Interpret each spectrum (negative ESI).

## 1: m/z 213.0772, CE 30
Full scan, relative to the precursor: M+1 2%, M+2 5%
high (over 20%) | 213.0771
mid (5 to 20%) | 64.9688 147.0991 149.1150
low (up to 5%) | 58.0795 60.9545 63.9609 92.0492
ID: Not annotated. tR 609 s.

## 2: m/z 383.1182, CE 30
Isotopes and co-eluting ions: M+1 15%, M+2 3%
high (over 20%) | 191.0547 [C7H11O6- (loss of C7H12O6)]
ID: Composition C14H23O12-; not identified further. tR 601 s.

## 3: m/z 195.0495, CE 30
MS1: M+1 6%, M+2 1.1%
high (over 20%) | 75.0072 [C2H3O3- (loss of C4H8O4)] 129.0177 [C5H5O4- (loss of CH6O3)] 195.0496 [C6H11O7- (precursor)]
mid (5 to 20%) | 59.0123 [C2H3O2- (loss of C4H8O5)] 71.0123 [C3H3O2- (loss of C3H8O5)] 85.0279 [C4H5O2- (loss of C2H6O5)] 87.0072 [C3H3O3- (loss of C3H8O4)] 89.0228 [C3H5O3- (loss of C3H6O4)] 99.0071 [C4H3O3- (loss of C2H8O4)] 159.0282 [C6H7O5- (loss of 2 H2O)] 177.0391 [C6H9O6- (loss of H2O)]
low (up to 5%) | 57.0330 [C3H5O- (loss of C3H6O6)] 101.0225 [C4H5O3- (loss of C2H6O4)] 111.0073 [C5H3O3- (loss of CH8O4)] 141.0179 [C6H5O4- (loss of 3 H2O)]
ID: Tentative: Gluconic acid (C6H12O7, [M-H]-), O=C(O)C(O)C(O)C(O)C(O)CO, or a close isomer. Isomers are not excluded. (Organic oxygen compounds > Organooxygen compounds). tR 601 s.

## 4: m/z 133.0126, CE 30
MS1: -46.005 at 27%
high (over 20%) | 64.0727 71.0122 [C3H3O2- (loss of CH2O3)] 78.0815 115.0023 [C4H3O4- (loss of H2O)]
ID: Composition C4H5O5-; not identified further. tR 601 s.

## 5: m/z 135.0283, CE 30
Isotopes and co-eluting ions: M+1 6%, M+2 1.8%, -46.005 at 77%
high (over 20%) | 75.0072 [C2H3O3- (loss of C2H4O2)] 91.0577 135.0285 [C4H7O5- (precursor)]
mid (5 to 20%) | 59.0126 [C2H3O2- (loss of C2H4O3)] 87.9725 119.9061 131.0466
ID: Composition C4H7O5-; not identified further. Class: Organooxygen compounds. tR 605 s.

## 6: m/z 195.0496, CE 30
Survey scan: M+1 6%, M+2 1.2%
high (over 20%) | 75.0072 [C2H3O3- (loss of C4H8O4)] 129.0178 [C5H5O4- (loss of CH6O3)] 195.0496 [C6H11O7- (precursor)]
mid (5 to 20%) | 59.0123 [C2H3O2- (loss of C4H8O5)] 71.0123 [C3H3O2- (loss of C3H8O5)] 85.0278 [C4H5O2- (loss of C2H6O5)] 87.0071 [C3H3O3- (loss of C3H8O4)] 89.0228 [C3H5O3- (loss of C3H6O4)] 99.0072 [C4H3O3- (loss of C2H8O4)] 159.0282 [C6H7O5- (loss of 2 H2O)] 177.0391 [C6H9O6- (loss of H2O)]
low (up to 5%) | 57.0330 [C3H5O- (loss of C3H6O6)] 72.9916 [C2HO3- (loss of C4H10O4)] 111.0072 141.0176
ID: Level 3: C6H12O7 | [M-H]- | Gluconic acid or isomer | O=C(O)C(O)C(O)C(O)C(O)CO. tR 605 s.

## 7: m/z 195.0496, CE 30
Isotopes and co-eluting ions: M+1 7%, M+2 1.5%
high (over 20%) | 75.0072 [C2H3O3- (loss of C4H8O4)] 129.0177 [C5H5O4- (loss of CH6O3)] 195.0496 [C6H11O7- (precursor)]
mid (5 to 20%) | 59.0123 [C2H3O2- (loss of C4H8O5)] 71.0122 [C3H3O2- (loss of C3H8O5)] 85.0278 [C4H5O2- (loss of C2H6O5)] 87.0071 [C3H3O3- (loss of C3H8O4)] 89.0229 [C3H5O3- (loss of C3H6O4)] 99.0071 [C4H3O3- (loss of C2H8O4)] 159.0281 [C6H7O5- (loss of 2 H2O)] 177.0390 [C6H9O6- (loss of H2O)]
low (up to 5%) | 57.0329 [C3H5O- (loss of C3H6O6)] 111.0071 141.0178
ID: Formula C6H12O7, ion [M-H]-. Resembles Gluconic acid (O=C(O)C(O)C(O)C(O)C(O)CO) but not peak for peak; possibly an isomer. tR 608 s.

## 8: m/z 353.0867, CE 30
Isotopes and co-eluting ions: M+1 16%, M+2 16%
high (over 20%) | 173.0443 [C7H9O5- (loss of C9H8O4)] 179.0335 [C9H7O4- (loss of C7H10O5)] 191.0548 [C7H11O6- (loss of C9H6O3)]
mid (5 to 20%) | 135.0436 [C8H7O2-]
low (up to 5%) | 93.0331 161.0227 [C9H5O3- (loss of C7H12O6)]
ID: Chlorogenic Acid, C16H18O9, [M-H]-, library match (level 2). SMILES C1(OC(=O)C=Cc2ccc(O)c(O)c2)CC(O)(C(=O)O)CC(O)C1O The spectrum does not separate it from Cryptochlorogenic acid (O=C(C=Cc1ccc(O)c(O)c1)OC1C(O)CC(O)(C(=O)O)CC1O). Belongs to Organic oxygen compounds > Organooxygen compounds. tR 603 s.

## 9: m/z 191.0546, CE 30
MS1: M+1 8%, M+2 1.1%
high (over 20%) | 191.0547 [C7H11O6- (precursor)]
mid (5 to 20%) | 85.0279 [C4H5O2- (loss of C3H6O4)]
low (up to 5%) | 59.0123 [C2H3O2- acetate or sugar cross-ring ion] 71.0123 [C3H3O2- (loss of C4H8O4)] 87.0071 [C3H3O3- (loss of C4H8O3)] 93.0330 [C6H5O- (loss of CH6O5)] 109.0278 [C6H5O2- (loss of CH6O4)] 111.0072 111.0435 [C6H7O2- (loss of CH4O4)] 127.0385 [C6H7O3- (loss of CH2O2 + H2O)] 171.0286 173.0440 [C7H9O5- (loss of H2O)]
ID: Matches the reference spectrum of Quinic acid. Formula C7H12O6, ion [M-H]-, structure O=C(O)C1(O)CC(O)C(O)C(O)C1. No standard was run, so an isomer is possible. Belongs to Organic oxygen compounds > Organooxygen compounds. May be an in-source fragment of scan 8. tR 600 s.

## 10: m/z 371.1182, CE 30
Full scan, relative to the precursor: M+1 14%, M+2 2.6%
high (over 20%) | 179.0546 [C6H11O6- (loss of C7H12O6)] 191.0549 [C7H11O6- (loss of C6H12O6)]
mid (5 to 20%) | 58.0603 58.9481 161.0448 [C6H9O5-]
ID: Composition C13H23O12-; not identified further. tR 599 s.

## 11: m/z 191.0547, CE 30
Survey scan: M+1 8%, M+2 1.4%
high (over 20%) | 191.0547 [C7H11O6- (precursor)]
mid (5 to 20%) | 85.0279 [C4H5O2- (loss of C3H6O4)]
low (up to 5%) | 59.0123 [C2H3O2- acetate or sugar cross-ring ion] 71.0122 [C3H3O2- (loss of C4H8O4)] 87.0071 [C3H3O3- (loss of C4H8O3)] 93.0329 [C6H5O- (loss of CH6O5)] 102.9473 109.0280 [C6H5O2- (loss of CH6O4)] 111.0436 [C6H7O2- (loss of CH4O4)] 127.0383 [C6H7O3- (loss of CH2O2 + H2O)] 171.0284 173.0441 [C7H9O5- (loss of H2O)]
ID: Neutral formula C7H12O6 ([M-H]-); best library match Quinic acid, SMILES O=C(O)C1(O)CC(O)C(O)C(O)C1. Possibly an in-source product of scan 8. tR 607 s.

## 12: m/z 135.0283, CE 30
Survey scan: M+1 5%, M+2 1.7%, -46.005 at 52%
high (over 20%) | 75.0072 [C2H3O3- (loss of C2H4O2)] 91.0577 135.0284 [C4H7O5- (precursor)]
mid (5 to 20%) | 116.8461 117.0159
ID: Composition C4H7O5-; not identified further. Class: Organooxygen compounds. tR 599 s.

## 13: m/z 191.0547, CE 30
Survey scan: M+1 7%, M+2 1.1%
high (over 20%) | 191.0547 [C7H11O6- (precursor)]
mid (5 to 20%) | 85.0279 [C4H5O2- (loss of C3H6O4)]
low (up to 5%) | 59.0123 [C2H3O2- acetate or sugar cross-ring ion] 87.0072 [C3H3O3- (loss of C4H8O3)] 93.0330 [C6H5O- (loss of CH6O5)] 109.0279 [C6H5O2- (loss of CH6O4)] 111.0072 111.0436 [C6H7O2- (loss of CH4O4)] 127.0386 [C6H7O3- (loss of CH2O2 + H2O)] 171.0281 173.0443 [C7H9O5- (loss of H2O)]
ID: C7H12O6, seen as [M-H]-. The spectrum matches Quinic acid, O=C(O)C1(O)CC(O)C(O)C(O)C1 (MSI level 2). Co-elutes with scan 8, which gives this ion as a fragment: possibly formed in the source. tR 603 s.

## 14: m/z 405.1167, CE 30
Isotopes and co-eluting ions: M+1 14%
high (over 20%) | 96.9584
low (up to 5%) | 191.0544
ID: Not annotated. tR 604 s.

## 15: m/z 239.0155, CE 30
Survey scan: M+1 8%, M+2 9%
high (over 20%) | 74.0054 [C2H4NS- (loss of C4H7NO4S)] 120.0109 [C3H6NO2S- (loss of C3H5NO2S)]
mid (5 to 20%) | 86.0233 [C3H4NO2- (loss of C3H7NO2S2)] 151.9833 [C3H6NO2S2- (loss of C3H5NO2)] 221.0659
ID: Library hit: Cystine; C6H12N2O4S2; [M-H]-; NC(CSSCC(N)C(=O)O)C(=O)O. Isomers are not excluded. tR 604 s.

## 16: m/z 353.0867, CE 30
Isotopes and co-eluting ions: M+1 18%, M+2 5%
high (over 20%) | 173.0440 [C7H9O5- (loss of C9H8O4)] 179.0335 [C9H7O4- (loss of C7H10O5)] 191.0548 [C7H11O6- (loss of C9H6O3)]
mid (5 to 20%) | 135.0435 [C8H7O2-]
low (up to 5%) | 93.0332
ID: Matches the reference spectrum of Chlorogenic Acid. Formula C16H18O9, ion [M-H]-, structure O=C(C=Cc1ccc(O)c(O)c1)OC1CC(O)(C(=O)O)CC(O)C1O. Could also be Cryptochlorogenic acid (O=C(C=Cc1ccc(O)c(O)c1)OC1C(O)CC(O)(C(=O)O)CC1O). tR 600 s.

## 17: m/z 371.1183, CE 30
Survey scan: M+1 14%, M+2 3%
high (over 20%) | 179.0548 [C6H11O6- (loss of C7H12O6)] 191.0541 [C7H11O6- (loss of C6H12O6)]
mid (5 to 20%) | 150.1916 161.0454 304.1942 336.2969
low (up to 5%) | 82.0437
ID: Composition C13H23O12-; not identified further. tR 603 s.

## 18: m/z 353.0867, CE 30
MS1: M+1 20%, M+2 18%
high (over 20%) | 173.0444 [C7H9O5- (loss of C9H8O4)] 179.0335 [C9H7O4- (loss of C7H10O5)] 191.0547 [C7H11O6- (loss of C9H6O3)]
mid (5 to 20%) | 135.0437 [C8H7O2-]
ID: Composition C16H17O9-; not identified further. Class: Organooxygen compounds. tR 606 s.

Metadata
Source: Homo sapiens
MS platform: Thermo Q Exactive Plus Orbitrap
Sample metadata: material: jejunum lumen supernatant; method: HILIC, negative mode; time: time point 13; factor: Time point 13
Title: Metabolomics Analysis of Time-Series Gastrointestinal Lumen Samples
